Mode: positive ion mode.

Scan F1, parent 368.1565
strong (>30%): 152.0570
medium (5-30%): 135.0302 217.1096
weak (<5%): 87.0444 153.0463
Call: Likely formula C15H21N5O6 ([M+H]+, ion C15H22N5O6+). Retention 2.8 min.
Ranked candidates for C15H21N5O6 [M+H]+: CC(C)CC(=O)Nc1nc2c(ncn2C2OC(CO)C(O)C2O)c(=O)[nH]1 (in silico): 13%; CCC(C)C(=O)Nc1nc2c(ncn2C2OC(CO)C(O)C2O)c(=O)[nH]1 (in silico): 6%; CCCCC(=O)Nc1nc2c(ncn2C2OC(CO)C(O)C2O)c(=O)[nH]1 (in silico): 4%; something else: 77%
Fragment ions: 152.0570 C5H6N5O+; 135.0302 C5H3N4O+

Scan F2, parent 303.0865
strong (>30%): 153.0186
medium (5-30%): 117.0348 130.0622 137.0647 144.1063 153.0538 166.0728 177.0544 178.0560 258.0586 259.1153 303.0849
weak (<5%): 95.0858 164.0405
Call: Composition C16H15O6+; not identified further. May be an in-source fragment. Retention 2.9 min.
Fragment ions: 303.0849 C16H15O6+ precursor; 177.0544 C10H9O3+; 153.0538 C8H9O3+; 153.0186 C7H5O4+

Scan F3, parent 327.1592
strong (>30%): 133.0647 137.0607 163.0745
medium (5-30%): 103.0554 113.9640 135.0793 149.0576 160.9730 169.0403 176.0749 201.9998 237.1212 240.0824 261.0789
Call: Composition C20H23O4+; not identified further. Retention 3.1 min.
Ranked candidates for C20H26O6 [M+H-2H2O]+: Secoisolariciresinol, COc1cc(CC(CO)C(CO)Cc2ccc(O)c(OC)c2)ccc1O: 26%; something else: 74%
Fragment ions: 163.0745 C10H11O2+; 137.0607 C8H9O2+; 133.0647 C9H9O+

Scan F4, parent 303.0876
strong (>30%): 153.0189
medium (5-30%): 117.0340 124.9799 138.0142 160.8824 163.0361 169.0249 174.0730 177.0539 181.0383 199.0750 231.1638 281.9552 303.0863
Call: Composition C16H15O6+; not identified further. Retention 4.0 min.
Fragment ions: 303.0863 C16H15O6+ precursor; 199.0750 C13H11O2+; 177.0539 C10H9O3+; 153.0189 C7H5O4+; 117.0340 C8H5O+

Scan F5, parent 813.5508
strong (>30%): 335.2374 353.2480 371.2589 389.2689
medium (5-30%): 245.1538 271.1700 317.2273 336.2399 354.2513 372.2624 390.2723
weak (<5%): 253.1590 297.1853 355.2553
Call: Composition C48H77O10+; not identified further. Retention 4.4 min.
Fragment ions: 389.2689 C24H37O4+; 371.2589 C24H35O3+; 353.2480 C24H33O2+; 335.2374 C24H31O+; 317.2273 C24H29+; 271.1700 C18H23O2+; 253.1590 C18H21O+; 245.1538 C16H21O2+

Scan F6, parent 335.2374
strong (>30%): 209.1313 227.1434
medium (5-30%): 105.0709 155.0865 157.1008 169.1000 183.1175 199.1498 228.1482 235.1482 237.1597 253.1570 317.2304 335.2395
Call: Composition C24H31O+; not identified further. Retention 4.5 min.
Fragment ions: 335.2395 C24H31O+ precursor; 235.1482 C18H19+; 227.1434 C16H19O+; 209.1313 C16H17+; 183.1175 C14H15+; 157.1008 C12H13+; 155.0865 C12H11+

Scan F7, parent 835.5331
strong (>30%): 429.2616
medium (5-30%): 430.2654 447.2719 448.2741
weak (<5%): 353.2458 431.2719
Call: Composition C48H76NaO10+; not identified further. Likely class: Steroids and steroid derivatives. Retention 4.5 min.

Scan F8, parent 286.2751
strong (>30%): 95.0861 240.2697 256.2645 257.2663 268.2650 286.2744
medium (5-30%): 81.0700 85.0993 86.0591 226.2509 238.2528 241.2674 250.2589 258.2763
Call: Likely formula C17H35NO2 ([M+H]+, ion C17H36NO2+). Retention 5.2 min.
Ranked candidates for C17H35NO2 [M+H]+: 3-dehydro-15-methylhexadecasphinganine, CC(C)CCCCCCCCCCCC(=O)C(N)CO: 15%; something else: 85%
Fragment ions: 286.2744 C17H36NO2+ precursor; 268.2650 C17H34NO+; 256.2645 C16H34NO+; 240.2697 C16H34N+; 238.2528 C16H32N+; 95.0861 C7H11+; 86.0591 C4H8NO+; 81.0700 C6H9+

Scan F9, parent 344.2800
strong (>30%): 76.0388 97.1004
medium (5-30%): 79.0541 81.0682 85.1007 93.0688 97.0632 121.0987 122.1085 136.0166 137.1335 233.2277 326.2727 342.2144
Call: Composition C19H38NO4+; not identified further. Retention 6.5 min.
Fragment ions: 233.2277 C17H29+; 97.1004 C7H13+; 85.1007 C6H13+; 79.0541 C6H7+; 76.0388 C2H6NO2+

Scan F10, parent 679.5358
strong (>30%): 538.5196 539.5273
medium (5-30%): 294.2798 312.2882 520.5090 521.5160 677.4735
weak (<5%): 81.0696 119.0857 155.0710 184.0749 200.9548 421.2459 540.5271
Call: Likely formula C36H75N2O7P ([M+H]+, ion C36H76N2O7P+). Retention 7.0 min.
Fragment ions: 538.5196 C34H68NO3+; 520.5090 C34H66NO2+; 312.2882 C19H38NO2+; 294.2798 C19H36NO+; 184.0749 C12H10NO+

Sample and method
Organism: Bacteroides fragilis
Instrument: maXis
Medium: fecal culture medium with bile salts
Extract: methanol
Method: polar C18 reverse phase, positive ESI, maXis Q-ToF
Material: bacterial culture
Strain: Bacteroides fragilis CL07T00C01
Time: 72 h anaerobic incubation
Data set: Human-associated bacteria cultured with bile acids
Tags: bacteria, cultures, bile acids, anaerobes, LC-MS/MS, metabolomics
